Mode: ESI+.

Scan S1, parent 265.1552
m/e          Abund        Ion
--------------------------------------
75.044       98           C3H7O2+
87.044       24           C4H7O2+
97.065       26           C6H9O+
101.060      20           C5H9O2+
113.060      27           C6H9O2+
115.075      32           C6H11O2+
117.091      33           C6H13O2+
129.055      45           C6H9O3+
131.071      29           C6H11O3+
133.086      32
149.081      37
179.118      26           C10H15N2O+ loss of C4H6O2
201.140      34
214.111      20
219.113      27           C12H15N2O2+ loss of C2H6O
219.152      22
220.097      19           C12H14NO3+ loss of C2H7N
229.134      403          C14H17N2O+ loss of 2 H2O
247.108      64
247.145      290          C14H19N2O2+ loss of H2O
248.092      26
265.156      999          precursor
Assignment: Composition C14H21N2O3+; not identified further. Confidence 1.00. It comes off at 3.3 min.

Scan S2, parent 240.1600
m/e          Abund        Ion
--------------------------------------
91.054       25
105.070      104          C8H9+
133.065      217
151.076      440          C9H11O2+ loss of C4H11NO
163.076      151          C10H11O2+ loss of C3H11NO
208.133      999          C12H18NO2+ loss of CH4O
240.160      20           precursor
Assignment: Ion C13H22NO3+, likely [M+H]+ of C13H21NO3; structure open. Confidence 0.97. It comes off at 3.3 min.

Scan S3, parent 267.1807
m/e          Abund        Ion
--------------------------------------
75.044       999          C3H7O2+
91.039       118          C3H7O3+
97.065       78           C6H9O+
99.081       34
113.060      22
115.076      190          C6H11O2+
117.091      99           C6H13O2+
133.086      875          C6H13O3+
151.097      27
173.118      35
191.128      122          C9H19O4+ loss of C3H8O2
209.139      64           C9H21O5+ loss of C3H6O
231.150      29
249.161      25
Assignment: Ion C12H27O6+, likely [M+H]+ of C12H26O6; structure open. Confidence 0.99. It comes off at 3.5 min.
Structure candidates for C12H26O6 [M+H]+, most likely first: 1-[2,3-bis(2-hydroxypropoxy)propoxy]propan-2-ol, CC(O)COCC(COCC(C)O)OCC(C)O (17%); CC(O)COCC(O)COCC(C)OCC(C)O (in silico) (7%); 3-[2,3-bis(3-hydroxypropoxy)propoxy]propan-1-ol, OCCCOCC(COCCCO)OCCCO (4%); 2-[2,3-bis(2-hydroxypropoxy)propoxy]propan-1-ol, CC(O)COCC(COC(C)CO)OCC(C)O (4%); not listed (68%)

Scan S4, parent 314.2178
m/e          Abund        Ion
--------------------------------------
87.044       42           C4H7O2+
89.060       999          C4H9O2+
103.075      39
107.070      22
131.070      22
133.086      646          C6H13O3+
147.102      66           C7H15O3+
151.097      22
177.112      178
191.128      66
195.123      75           C8H19O5+
235.154      28
297.191      284          C13H29O7+ loss of NH3
Assignment: Ion C13H32NO7+, likely [M+NH4]+ of C13H28O7; structure open. Class: Organooxygen compounds. Confidence 1.00. It comes off at 3.5 min.
Structure candidates for C13H28O7 [M+NH4]+, most likely first: hexaethylene glycol monomethyl ether, COCCOCCOCCOCCOCCOCCO (30%); OCCCOCCOCCOCCOCCOCCO (25%); CC(O)COCCOCCOCCOCCOCCO (7%); not listed (38%)

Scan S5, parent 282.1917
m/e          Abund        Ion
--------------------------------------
75.044       103          C3H7O2+
87.081       28
89.060       91           C4H9O2+
97.065       227          C6H9O+
101.060      447          C5H9O2+
103.076      27
113.060      79           C6H9O2+
115.076      999          C6H11O2+
117.091      132          C6H13O2+
129.055      24
131.070      34
133.086      78           C6H13O3+
173.118      39
189.112      61           C9H17O4+ loss of C3H11NO2
247.154      143          C12H23O5+ loss of H2O + NH3
264.088      41
264.124      39
265.165      80           C12H25O6+ loss of NH3
Assignment: Ion C12H28NO6+, likely [M+NH4]+ of C12H24O6; structure open. Confidence 0.99. It comes off at 3.5 min.

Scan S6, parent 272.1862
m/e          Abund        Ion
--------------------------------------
86.060       43           C4H8NO+
87.044       62           C4H7O2+
98.060       92           C5H8NO+
100.076      22
101.060      183          C5H9O2+
104.071      69           C4H10NO2+
138.092      26
140.107      144          C8H14NO+
168.102      160          C9H14NO2+
174.128      21
191.106      31
202.108      23
204.123      999          C9H18NO4+ loss of C5H8
219.101      41
237.113      47
254.103      24
255.087      52
255.122      32
272.186      425          precursor
Assignment: Composition C14H26NO4+; not identified further. Confidence 0.91. It comes off at 3.5 min.

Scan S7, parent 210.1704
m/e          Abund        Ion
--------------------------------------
99.081       51           C6H11O+
117.091      999          C6H13O2+ loss of C3H11NO2
135.102      92           C6H15O3+ loss of C3H9NO
175.133      35
192.138      23
193.144      338          C9H21O4+ loss of NH3
Assignment: Ion C9H24NO4+, likely [M+NH4]+ of C9H20O4; structure open. Class: Organooxygen compounds. Confidence 0.99. It comes off at 3.6 min.
Structure candidates for C9H20O4 [M+NH4]+, most likely first: 1-[2-(2-hydroxypropoxy)propoxy]propan-2-ol, CC(O)COCC(C)OCC(C)O (12%); 3-[3-(3-hydroxypropoxy)propoxy]propan-1-ol, OCCCOCCCOCCCO (8%); not listed (80%)

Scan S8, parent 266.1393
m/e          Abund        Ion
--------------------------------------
85.029       74           C4H5O2+
115.076      44           C6H11O2+
116.079      34
177.115      23
188.107      37
194.118      22
202.123      83           C13H16NO+ loss of CH2O2 + H2O
204.138      24
206.080      24
206.118      22
207.065      30
215.095      22
220.098      32
220.134      40           C13H18NO2+ loss of CH2O2
230.118      445          C14H16NO2+ loss of 2 H2O
234.112      41           C13H16NO3+ loss of CH4O
248.091      88
248.129      999          C14H18NO3+ loss of H2O
248.164      33
248.200      55
249.131      24
266.140      699          precursor
Assignment: Composition C14H20NO4+; not identified further. Confidence 1.00. It comes off at 3.6 min.

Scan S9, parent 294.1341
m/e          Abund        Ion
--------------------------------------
202.123      27
230.118      200          C14H16NO2+ loss of CH2O2 + H2O
248.128      106          C14H18NO3+ loss of CH2O2
258.112      40           C15H16NO3+ loss of 2 H2O
276.123      999          C15H18NO4+ loss of H2O
294.134      575          precursor
Assignment: Ion C15H20NO5+, likely [M+H]+ of C15H19NO5; structure open. Confidence 0.94. It comes off at 3.6 min.

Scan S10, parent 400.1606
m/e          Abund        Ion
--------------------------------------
163.042      158
215.108      191          C14H15O2+
229.123      169          C15H17O2+
231.102      171          C14H15O3+
255.100      227
257.118      158          C16H17O3+
259.098      233          C15H15O4+
273.113      355          C16H17O4+
283.097      181          C17H15O4+
291.123      230          C16H19O5+
301.108      448          C17H17O5+ loss of CH9NO4
301.143      255
319.118      717          C17H19O6+ loss of CH7NO3
329.103      251          C18H17O6+ loss of H9NO3
329.138      168
337.129      344          C17H21O7+ loss of CH5NO2
347.113      559          C18H19O7+ loss of 2 H2O + NH3
347.150      313
365.124      999          C18H21O8+ loss of H2O + NH3
365.161      209
382.151      198          C18H24NO8+ loss of H2O
383.135      512
Assignment: Composition C18H26NO9+; not identified further. Confidence 1.00. It comes off at 3.6 min.

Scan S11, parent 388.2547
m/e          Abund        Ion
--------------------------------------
87.044       40           C4H7O2+
89.060       999          C4H9O2+ (piece *CCOCCO)
133.086      662          C6H13O3+ (piece *CCOCCOCCO)
177.112      202          C8H17O4+ (piece *CCOCCOCCOCCO)
221.139      32
283.175      32
327.201      27
371.228      252          C16H35O9+ loss of NH3
Assignment: Octaethylene glycol, OCCOCCOCCOCCOCCOCCOCCOCCO; C16H34O9, [M+NH4]+. No standard was run. Class: Organooxygen compounds. Confidence 0.91. It comes off at 3.6 min.
Structure candidates for C16H34O9 [M+NH4]+, most likely first: Octaethylene glycol, OCCOCCOCCOCCOCCOCCOCCOCCO (91%); not listed (9%)

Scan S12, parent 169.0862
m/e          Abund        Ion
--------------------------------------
79.054       30
81.070       155          C6H9+ loss of C3H4O3
83.049       47           C5H7O+ loss of C4H6O2
85.065       102          C5H9O+ loss of C4H4O2
93.070       42           C7H9+ loss of C2H4O3
95.049       45           C6H7O+ loss of C3H6O2
95.086       175          C7H11+ loss of C2H2O3
99.081       154          C6H11O+ loss of C3H2O2
105.070      45           C8H9+ loss of CH2O2 + H2O
107.086      42           C8H11+ loss of CH2O3
109.065      560          C7H9O+ loss of C2H4O2
109.101      27
111.044      999          C6H7O2+ loss of C3H6O
111.080      29
123.045      27
123.081      637          C8H11O+ loss of CH2O2
123.116      25
127.076      612          C7H11O2+ loss of C2H2O
141.091      131          C8H13O2+ loss of CO
151.076      306          C9H11O2+ loss of H2O
151.112      33
169.086      764          precursor
Assignment: Composition C9H13O3+; not identified further. Confidence 1.00. It comes off at 3.7 min.

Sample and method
Source given for the study: environmental samples
MS platform: Q Exactive
Preparation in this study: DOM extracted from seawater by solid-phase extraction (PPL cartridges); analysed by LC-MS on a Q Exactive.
Method: Q Exactive LC-MS
Material: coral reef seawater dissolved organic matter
Setting: coral reef
Extract: solid-phase extraction (PPL)
Title: DOM - Curacao Coral Reef
